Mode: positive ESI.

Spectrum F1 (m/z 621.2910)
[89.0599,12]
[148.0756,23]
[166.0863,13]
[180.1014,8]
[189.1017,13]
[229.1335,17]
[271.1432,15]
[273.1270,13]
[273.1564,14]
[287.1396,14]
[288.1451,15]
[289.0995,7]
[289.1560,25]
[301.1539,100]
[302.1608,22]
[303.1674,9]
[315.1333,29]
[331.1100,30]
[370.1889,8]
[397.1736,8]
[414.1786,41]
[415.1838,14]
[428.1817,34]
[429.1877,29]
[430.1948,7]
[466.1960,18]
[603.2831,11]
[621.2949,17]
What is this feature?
C33H41N4O8+; most likely C33H40N4O8 as [M+H]+. No structure assigned. Class: Tetrapyrroles and derivatives. It comes off at 4.9 min.
Assigned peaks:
  148.0756 C9H10NO+
  166.0863 C9H12NO2+
  180.1014 C10H14NO2+
  189.1017 C11H13N2O+
  229.1335 C14H17N2O+
  271.1432 C16H19N2O2+
  273.1270 C20H17O+
  273.1564 C11H21N4O4+
  287.1396 C16H19N2O3+
  288.1451 C13H22NO6+
  289.1560 C16H21N2O3+
  301.1539 C17H21N2O3+
  302.1608 C14H24NO6+
  315.1333 C17H19N2O4+
  331.1100 C23H13N3+•
  414.1786 C22H26N2O6+•
  428.1817 C22H26N3O6+
  429.1877 C22H27N3O6+•
  466.1960 C25H28N3O6+
  603.2831 C33H39N4O7+ loss of H2O
  621.2949 C33H41N4O8+ (precursor)

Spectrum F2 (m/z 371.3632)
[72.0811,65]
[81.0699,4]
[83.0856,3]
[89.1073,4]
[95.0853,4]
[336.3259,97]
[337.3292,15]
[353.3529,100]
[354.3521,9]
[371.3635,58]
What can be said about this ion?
C22H47N2O2+; most likely C22H46N2O2 as [M+H]+. No structure assigned. Class: Fatty Acyls. It comes off at 5.3 min.
Chance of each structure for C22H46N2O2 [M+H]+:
  0.12 CCCCCCC(O)CCCCCCCCCCC(=O)NCCCCN (in silico)
  0.04 CCCCCCCCC(O)CCCCCCCCC(=O)NCCCCN (in silico)
  0.03 CCCCCCCCCC(O)CCCCCCCC(=O)NCCCCN (in silico)
  0.81 other
Assigned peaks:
  72.0811 C4H10N+
  81.0699 C6H9+
  89.1073 C4H13N2+
  336.3259 C22H42NO+ loss of H2O + NH3
  353.3529 C22H45N2O+ loss of H2O
  371.3635 C22H47N2O2+ (precursor)

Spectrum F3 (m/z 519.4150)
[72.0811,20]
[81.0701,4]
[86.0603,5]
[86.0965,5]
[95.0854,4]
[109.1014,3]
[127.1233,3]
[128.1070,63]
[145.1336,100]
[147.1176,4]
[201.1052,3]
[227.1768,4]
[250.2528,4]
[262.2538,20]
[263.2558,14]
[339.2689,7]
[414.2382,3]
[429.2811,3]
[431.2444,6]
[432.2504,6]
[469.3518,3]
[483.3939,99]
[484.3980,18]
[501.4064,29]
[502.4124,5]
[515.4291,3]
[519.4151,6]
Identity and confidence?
C31H55N2O4+; most likely C31H54N2O4 as [M+H]+. No structure assigned. Class: Steroids and steroid derivatives. It comes off at 5.3 min.
Chance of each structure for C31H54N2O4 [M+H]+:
  0.20 CC(=O)NCCCCCNC(=O)CCC(C)C1CCC2C3CCC4CC(O)CCC4(C)C3CC(O)C12C (in silico)
  0.04 CC(=O)NCCCCCNC(=O)CCC(C)C1CCC2C3CC(O)C4CC(O)CCC4(C)C3CCC12C (in silico)
  0.76 other
Assigned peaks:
  72.0811 C4H10N+
  86.0603 C4H8NO+
  86.0965 C5H12N+
  128.1070 C7H14NO+
  145.1336 C7H17N2O+
  262.2538 C18H32N+
  483.3939 C31H51N2O2+ loss of 2 H2O
  501.4064 C31H53N2O3+ loss of H2O
  519.4151 C31H55N2O4+ (precursor)

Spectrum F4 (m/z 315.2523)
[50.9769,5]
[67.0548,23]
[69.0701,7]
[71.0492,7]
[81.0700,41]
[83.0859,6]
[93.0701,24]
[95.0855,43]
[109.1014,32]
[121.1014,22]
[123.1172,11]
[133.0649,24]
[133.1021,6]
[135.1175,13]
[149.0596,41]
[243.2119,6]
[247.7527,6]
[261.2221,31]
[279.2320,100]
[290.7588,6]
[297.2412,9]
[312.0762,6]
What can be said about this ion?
The ion is C18H35O4+. It comes off at 5.3 min.
Assigned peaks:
  67.0548 C5H7+
  69.0701 C5H9+
  71.0492 C4H7O+
  81.0700 C6H9+
  83.0859 C6H11+
  93.0701 C7H9+
  95.0855 C7H11+
  109.1014 C8H13+
  121.1014 C9H13+
  123.1172 C9H15+
  133.0649 C9H9O+
  133.1021 C10H13+
  135.1175 C10H15+
  261.2221 C18H29O+ loss of 3 H2O
  279.2320 C18H31O2+ loss of 2 H2O
  297.2412 C18H33O3+ loss of H2O

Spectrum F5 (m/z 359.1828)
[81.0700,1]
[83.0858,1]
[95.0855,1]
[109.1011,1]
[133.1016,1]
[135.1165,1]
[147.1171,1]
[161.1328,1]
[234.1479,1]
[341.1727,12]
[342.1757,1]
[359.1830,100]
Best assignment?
C19H28NaO5+; most likely C19H28O5 as [M+Na]+. No structure assigned. It comes off at 4.9 min.
Assigned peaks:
  81.0700 C6H9+
  83.0858 C6H11+
  95.0855 C7H11+
  109.1011 C8H13+
  133.1016 C10H13+
  135.1165 C10H15+
  147.1171 C11H15+
  161.1328 C12H17+
  341.1727 C19H26NaO4+ loss of H2O
  359.1830 C19H28NaO5+ (precursor)

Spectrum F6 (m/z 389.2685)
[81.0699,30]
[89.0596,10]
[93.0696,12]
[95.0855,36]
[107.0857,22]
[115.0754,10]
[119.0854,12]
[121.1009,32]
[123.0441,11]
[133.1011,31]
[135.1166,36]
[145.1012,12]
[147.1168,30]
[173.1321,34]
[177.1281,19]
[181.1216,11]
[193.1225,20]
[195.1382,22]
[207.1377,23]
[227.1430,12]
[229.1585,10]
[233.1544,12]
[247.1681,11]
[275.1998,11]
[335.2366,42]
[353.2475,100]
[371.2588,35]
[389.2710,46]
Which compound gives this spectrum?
Level 3: related to the [M+H-H2O]+ ion of ChenoDeoxyCholic acid, CC(CCC(=O)O)C1CCC2C3C(O)CC4CC(O)CCC4(C)C3CCC12C, with +O -H2 (+13.9793 Da). Ion formula C24H37O4+. Treat the relationship as a lead only. It comes off at 5.0 min.
Assigned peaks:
  81.0699 C6H9+
  93.0696 C7H9+
  95.0855 C7H11+
  107.0857 C8H11+
  119.0854 C9H11+
  121.1009 C9H13+
  133.1011 C10H13+
  135.1166 C10H15+
  145.1012 C11H13+
  147.1168 C11H15+
  173.1321 C13H17+
  177.1281 C12H17O+
  181.1216 C11H17O2+
  193.1225 C12H17O2+
  195.1382 C12H19O2+
  207.1377 C13H19O2+
  229.1585 C16H21O+
  275.1998 C18H27O2+
  335.2366 C24H31O+ loss of 3 H2O
  353.2475 C24H33O2+ loss of 2 H2O
  371.2588 C24H35O3+ loss of H2O
  389.2710 C24H37O4+ (precursor)

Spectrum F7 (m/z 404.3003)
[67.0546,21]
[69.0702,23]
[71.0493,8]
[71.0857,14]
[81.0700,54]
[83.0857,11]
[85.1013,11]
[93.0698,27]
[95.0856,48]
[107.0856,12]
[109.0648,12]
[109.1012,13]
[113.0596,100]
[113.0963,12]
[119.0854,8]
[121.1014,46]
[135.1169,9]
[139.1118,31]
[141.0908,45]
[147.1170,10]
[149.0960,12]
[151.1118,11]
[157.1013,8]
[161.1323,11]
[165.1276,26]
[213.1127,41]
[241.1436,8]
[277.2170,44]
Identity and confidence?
C21H42NO6+; most likely C21H38O6 as [M+NH4]+. No structure assigned. It comes off at 5.5 min.
Assigned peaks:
  67.0546 C5H7+
  69.0702 C5H9+
  71.0493 C4H7O+
  71.0857 C5H11+
  81.0700 C6H9+
  83.0857 C6H11+
  85.1013 C6H13+
  93.0698 C7H9+
  95.0856 C7H11+
  107.0856 C8H11+
  109.0648 C7H9O+
  109.1012 C8H13+
  113.0596 C6H9O2+
  113.0963 C7H13O+
  119.0854 C9H11+
  121.1014 C9H13+
  135.1169 C10H15+
  139.1118 C9H15O+
  141.0908 C8H13O2+
  147.1170 C11H15+
  149.0960 C10H13O+
  151.1118 C10H15O+
  157.1013 C12H13+
  161.1323 C12H17+
  165.1276 C11H17O+
  213.1127 C11H17O4+
  277.2170 C18H29O2+

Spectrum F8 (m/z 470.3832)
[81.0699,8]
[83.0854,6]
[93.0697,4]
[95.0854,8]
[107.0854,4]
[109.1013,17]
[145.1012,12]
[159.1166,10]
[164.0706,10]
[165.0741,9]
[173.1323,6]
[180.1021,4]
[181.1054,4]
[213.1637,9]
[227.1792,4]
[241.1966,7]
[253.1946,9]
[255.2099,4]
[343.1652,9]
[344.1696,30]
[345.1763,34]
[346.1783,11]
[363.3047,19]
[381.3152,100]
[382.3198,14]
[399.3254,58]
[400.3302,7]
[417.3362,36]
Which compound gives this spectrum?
C27H52NO5+; most likely C27H48O5 as [M+NH4]+. No structure assigned. Class: Steroids and steroid derivatives. It comes off at 5.1 min.
Chance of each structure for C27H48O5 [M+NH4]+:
  0.14 5beta-Bufol, CC(CCCC(C)(O)CO)C1CCC2C3C(O)CC4CC(O)CCC4(C)C3CC(O)C12C
  0.08 5b-Cholestane-3a,7a,12a,24,25-pentol, CC(CCC(O)C(C)(C)O)C1CCC2C3C(O)CC4CC(O)CCC4(C)C3CC(O)C12C
  0.05 5b-Cholestane-3a,7a,12a,23R,25-pentol, CC(CC(O)CC(C)(C)O)C1CCC2C3C(O)CC4CC(O)CCC4(C)C3CC(O)C12C
  0.04 5beta-cholestane-3alpha,7alpha,12alpha,24,26-pentol, CC(CO)C(O)CCC(C)C1CCC2C3C(O)CC4CC(O)CCC4(C)C3CC(O)C12C
  0.69 other
Assigned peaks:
  81.0699 C6H9+
  83.0854 C6H11+
  95.0854 C7H11+
  107.0854 C8H11+
  109.1013 C8H13+
  145.1012 C11H13+
  159.1166 C12H15+
  164.0706 C9H10NO2+
  173.1323 C13H17+
  213.1637 C16H21+
  253.1946 C19H25+
  255.2099 C19H27+
  381.3152 C27H41O+ loss of H11NO4
  399.3254 C27H43O2+ loss of H9NO3
  417.3362 C27H45O3+ loss of 2 H2O + NH3

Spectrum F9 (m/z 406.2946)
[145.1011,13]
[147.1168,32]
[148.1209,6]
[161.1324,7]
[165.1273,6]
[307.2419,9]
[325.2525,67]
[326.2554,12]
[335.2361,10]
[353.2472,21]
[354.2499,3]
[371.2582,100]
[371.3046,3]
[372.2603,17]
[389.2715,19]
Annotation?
C24H40NO4+; most likely C24H36O4 as [M+NH4]+. No structure assigned. Class: Steroids and steroid derivatives. It comes off at 5.4 min.
Chance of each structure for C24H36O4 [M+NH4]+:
  0.45 3,12-Diketocholanic acid, CC(CCC(=O)O)C1CCC2C3CCC4CC(=O)CCC4(C)C3CC(=O)C12C
  0.07 3,7-Diketocholanic acid, CC(CCC(=O)O)C1CCC2C3C(=O)CC4CC(=O)CCC4(C)C3CCC12C
  0.48 other
Assigned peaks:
  145.1011 C11H13+
  147.1168 C11H15+
  161.1324 C12H17+
  165.1273 C11H17O+
  307.2419 C23H31+ loss of CH9NO4
  325.2525 C23H33O+ loss of CH7NO3
  335.2361 C24H31O+ loss of H9NO3
  353.2472 C24H33O2+ loss of 2 H2O + NH3
  371.2582 C24H35O3+ loss of H2O + NH3

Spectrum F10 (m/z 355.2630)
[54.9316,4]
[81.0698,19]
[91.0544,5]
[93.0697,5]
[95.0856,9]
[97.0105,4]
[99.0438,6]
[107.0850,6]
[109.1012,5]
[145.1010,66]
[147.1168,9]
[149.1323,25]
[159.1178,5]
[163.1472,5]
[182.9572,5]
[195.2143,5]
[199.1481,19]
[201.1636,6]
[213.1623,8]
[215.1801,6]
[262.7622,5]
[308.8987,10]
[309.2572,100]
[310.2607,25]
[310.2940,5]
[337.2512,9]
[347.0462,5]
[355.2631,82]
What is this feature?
The ion is C24H35O2+. Class: Steroids and steroid derivatives. It comes off at 5.4 min.
Assigned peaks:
  81.0698 C6H9+
  91.0544 C7H7+
  93.0697 C7H9+
  95.0856 C7H11+
  99.0438 C5H7O2+
  107.0850 C8H11+
  109.1012 C8H13+
  145.1010 C11H13+
  147.1168 C11H15+
  149.1323 C11H17+
  159.1178 C12H15+
  163.1472 C12H19+
  199.1481 C15H19+
  201.1636 C15H21+
  215.1801 C16H23+
  309.2572 C23H33+ loss of CH2O2
  337.2512 C24H33O+ loss of H2O
  355.2631 C24H35O2+ (precursor)

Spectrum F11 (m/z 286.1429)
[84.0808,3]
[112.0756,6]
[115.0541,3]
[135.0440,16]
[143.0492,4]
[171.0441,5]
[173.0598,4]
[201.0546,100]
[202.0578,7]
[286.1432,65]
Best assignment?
Piperine, C17H19NO3, [M+H]+, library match (level 2). SMILES O=C(C=CC=Cc1ccc2c(c1)OCO2)N1CCCCC1. Class: Alkaloids and derivatives. It comes off at 5.3 min.
Assigned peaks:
  84.0808 C5H10N+ tetrahydropyridinium (piperidine type)
  112.0756 C6H10NO+ from *C(=O)N1CCCCC1
  115.0541 C9H7+
  135.0440 C8H7O2+
  143.0492 C10H7O+
  171.0441 C11H7O2+
  173.0598 C11H9O2+ from *C=CC=Cc1ccc2c(c1)OCO2
  201.0546 C12H9O3+ from *C(=O)C=CC=Cc1ccc2c(c1)OCO2
  286.1432 C17H20NO3+ (precursor)

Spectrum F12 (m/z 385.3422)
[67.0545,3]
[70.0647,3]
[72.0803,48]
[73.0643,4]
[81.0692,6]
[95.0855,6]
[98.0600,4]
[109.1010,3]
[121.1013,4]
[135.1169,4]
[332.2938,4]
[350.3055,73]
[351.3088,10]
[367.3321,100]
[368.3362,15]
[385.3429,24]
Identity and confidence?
C22H45N2O3+; most likely C22H44N2O3 as [M+H]+. No structure assigned. It comes off at 4.9 min.
Assigned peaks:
  72.0803 C4H10N+
  73.0643 C4H9O+
  81.0692 C6H9+
  95.0855 C7H11+
  121.1013 C9H13+
  135.1169 C10H15+
  332.2938 C22H38NO+ loss of 2 H2O + NH3
  350.3055 C22H40NO2+ loss of H2O + NH3
  367.3321 C22H43N2O2+ loss of H2O
  385.3429 C22H45N2O3+ (precursor)

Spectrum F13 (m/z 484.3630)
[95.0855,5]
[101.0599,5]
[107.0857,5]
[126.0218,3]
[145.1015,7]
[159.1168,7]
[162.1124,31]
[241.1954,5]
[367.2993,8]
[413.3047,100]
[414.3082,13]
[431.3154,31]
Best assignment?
The ion is C27H50NO6+. Class: Steroids and steroid derivatives. It comes off at 5.2 min.
Assigned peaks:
  95.0855 C7H11+
  101.0599 C5H9O2+
  107.0857 C8H11+
  145.1015 C11H13+
  159.1168 C12H15+
  162.1124 C7H16NO3+
  241.1954 C18H25+
  367.2993 C26H39O+
  413.3047 C27H41O3+ loss of H9NO3
  431.3154 C27H43O4+ loss of 2 H2O + NH3

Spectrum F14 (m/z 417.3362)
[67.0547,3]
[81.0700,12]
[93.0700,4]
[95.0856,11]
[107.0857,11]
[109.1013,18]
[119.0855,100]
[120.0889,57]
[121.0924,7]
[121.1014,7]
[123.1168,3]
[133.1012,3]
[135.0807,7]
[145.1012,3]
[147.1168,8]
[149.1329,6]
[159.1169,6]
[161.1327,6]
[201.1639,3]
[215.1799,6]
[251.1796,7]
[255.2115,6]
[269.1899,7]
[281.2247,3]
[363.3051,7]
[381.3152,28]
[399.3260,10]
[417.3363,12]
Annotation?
The ion is C27H45O3+. Class: Steroids and steroid derivatives. It comes off at 5.5 min.
Assigned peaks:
  81.0700 C6H9+
  95.0856 C7H11+
  107.0857 C8H11+
  109.1013 C8H13+
  119.0855 C9H11+
  121.1014 C9H13+
  135.0807 C9H11O+
  147.1168 C11H15+
  149.1329 C11H17+
  159.1169 C12H15+
  161.1327 C12H17+
  215.1799 C16H23+
  255.2115 C19H27+
  363.3051 C27H39+ loss of 3 H2O
  381.3152 C27H41O+ loss of 2 H2O
  399.3260 C27H43O2+ loss of H2O
  417.3363 C27H45O3+ (precursor)

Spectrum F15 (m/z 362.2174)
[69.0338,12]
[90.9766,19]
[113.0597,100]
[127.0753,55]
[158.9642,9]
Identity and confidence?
The ion is C17H32NO7+. It comes off at 5.2 min.
Assigned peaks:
  69.0338 C4H5O+
  113.0597 C6H9O2+
  127.0753 C7H11O2+

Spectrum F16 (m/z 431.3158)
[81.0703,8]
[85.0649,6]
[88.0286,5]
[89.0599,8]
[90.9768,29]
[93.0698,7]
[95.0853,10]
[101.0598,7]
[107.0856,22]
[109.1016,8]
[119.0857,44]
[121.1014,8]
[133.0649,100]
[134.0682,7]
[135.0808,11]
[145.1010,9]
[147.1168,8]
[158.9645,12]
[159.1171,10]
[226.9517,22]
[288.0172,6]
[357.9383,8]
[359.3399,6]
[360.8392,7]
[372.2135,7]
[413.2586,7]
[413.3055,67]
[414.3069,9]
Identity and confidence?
The ion is C27H43O4+. It comes off at 5.2 min.
Assigned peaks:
  81.0703 C6H9+
  85.0649 C5H9O+
  93.0698 C7H9+
  95.0853 C7H11+
  101.0598 C5H9O2+
  107.0856 C8H11+
  109.1016 C8H13+
  119.0857 C9H11+
  121.1014 C9H13+
  133.0649 C9H9O+
  135.0808 C9H11O+
  145.1010 C11H13+
  147.1168 C11H15+
  159.1171 C12H15+
  413.3055 C27H41O3+ loss of H2O

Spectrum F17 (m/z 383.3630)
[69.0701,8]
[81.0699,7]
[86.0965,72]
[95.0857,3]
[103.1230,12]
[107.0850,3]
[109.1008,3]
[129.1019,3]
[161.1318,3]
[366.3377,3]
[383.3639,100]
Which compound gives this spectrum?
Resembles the [M+H]+ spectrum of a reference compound (CCCCCCCCCCCCCCC(=O)NCCCCCN, m/z 327.3370); the precursor differs by +C3H4O. Ion C23H47N2O2+, neutral C23H46N2O2. Treat the relationship as a lead only. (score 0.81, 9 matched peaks). It comes off at 5.5 min.
Assigned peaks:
  81.0699 C6H9+
  86.0965 C5H12N+
  95.0857 C7H11+
  103.1230 C5H15N2+
  109.1008 C8H13+
  366.3377 C23H44NO2+ loss of NH3
  383.3639 C23H47N2O2+ (precursor)

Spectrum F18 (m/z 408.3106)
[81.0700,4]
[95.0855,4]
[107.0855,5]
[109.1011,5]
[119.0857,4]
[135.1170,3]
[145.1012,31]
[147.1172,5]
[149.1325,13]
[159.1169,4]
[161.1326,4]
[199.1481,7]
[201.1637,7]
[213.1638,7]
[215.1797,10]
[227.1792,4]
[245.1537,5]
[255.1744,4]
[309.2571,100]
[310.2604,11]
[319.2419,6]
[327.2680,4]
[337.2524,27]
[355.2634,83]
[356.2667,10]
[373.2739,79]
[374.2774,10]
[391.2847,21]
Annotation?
Tentative: 12-Ketolithocholic acid (C24H38O4, [M+NH4]+), CC(CCC(=O)O)C1CCC2C3CCC4CC(O)CCC4(C)C3CC(=O)C12C, or a close isomer. (Steroids and steroid derivatives). It comes off at 5.4 min.
Assigned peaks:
  81.0700 C6H9+
  95.0855 C7H11+
  107.0855 C8H11+
  109.1011 C8H13+
  119.0857 C9H11+
  135.1170 C10H15+
  145.1012 C11H13+
  147.1172 C11H15+
  149.1325 C11H17+
  159.1169 C12H15+
  161.1326 C12H17+
  199.1481 C15H19+
  201.1637 C15H21+
  213.1638 C16H21+
  215.1797 C16H23+
  309.2571 C23H33+ loss of CH9NO4
  337.2524 C24H33O+ loss of H9NO3
  355.2634 C24H35O2+ loss of 2 H2O + NH3
  373.2739 C24H37O3+ loss of H2O + NH3
  391.2847 C24H39O4+ loss of NH3

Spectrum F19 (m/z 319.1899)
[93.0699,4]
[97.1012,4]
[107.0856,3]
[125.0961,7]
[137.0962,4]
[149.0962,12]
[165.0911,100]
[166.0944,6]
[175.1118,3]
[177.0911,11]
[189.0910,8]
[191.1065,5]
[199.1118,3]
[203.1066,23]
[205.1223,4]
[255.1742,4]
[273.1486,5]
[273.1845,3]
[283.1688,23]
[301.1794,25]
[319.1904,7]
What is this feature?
The ion is C19H27O4+. It comes off at 4.9 min.
Assigned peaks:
  93.0699 C7H9+
  125.0961 C8H13O+
  137.0962 C9H13O+
  149.0962 C10H13O+
  165.0911 C10H13O2+
  177.0911 C11H13O2+
  189.0910 C12H13O2+
  191.1065 C12H15O2+
  203.1066 C13H15O2+
  205.1223 C13H17O2+
  255.1742 C18H23O+ loss of CH2O2 + H2O
  273.1486 C17H21O3+ loss of C2H6O
  283.1688 C19H23O2+ loss of 2 H2O
  301.1794 C19H25O3+ loss of H2O
  319.1904 C19H27O4+ (precursor)

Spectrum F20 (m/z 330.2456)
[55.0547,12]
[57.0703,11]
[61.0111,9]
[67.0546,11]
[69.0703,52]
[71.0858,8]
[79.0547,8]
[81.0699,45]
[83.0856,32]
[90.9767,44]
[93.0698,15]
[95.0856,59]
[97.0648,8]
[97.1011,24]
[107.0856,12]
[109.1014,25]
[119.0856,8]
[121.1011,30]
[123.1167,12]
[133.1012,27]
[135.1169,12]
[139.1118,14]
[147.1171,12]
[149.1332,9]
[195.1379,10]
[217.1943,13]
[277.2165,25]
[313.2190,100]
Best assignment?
C18H36NO2S+ fits the precursor and fragments; [M+H]+ of C18H35NO2S. Structure not assigned. It comes off at 5.6 min.
Assigned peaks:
  55.0547 C4H7+
  57.0703 C4H9+
  61.0111 C2H5S+
  67.0546 C5H7+
  69.0703 C5H9+
  71.0858 C5H11+
  79.0547 C6H7+
  81.0699 C6H9+
  83.0856 C6H11+
  93.0698 C7H9+
  95.0856 C7H11+
  97.0648 C6H9O+
  97.1011 C7H13+
  107.0856 C8H11+
  109.1014 C8H13+
  119.0856 C9H11+
  121.1011 C9H13+
  123.1167 C9H15+
  133.1012 C10H13+
  135.1169 C10H15+
  139.1118 C9H15O+
  147.1171 C11H15+
  149.1332 C11H17+
  195.1379 C12H19O2+
  217.1943 C16H25+
  313.2190 C18H33O2S+ loss of NH3

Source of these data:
Source: Homo sapiens
Mass spectrometer: Q Exactive
Preparation in this study: Stool (about 30 mg) extracted; C18 reversed-phase LC-MS/MS, positive mode, Q Exactive; 5 µL injection.
Run details: method: C18 reversed-phase, positive mode, Q Exactive; clinical group: inflammatory bowel disease; material: feces
Data set: SEED - Hyperbaric
MassIVE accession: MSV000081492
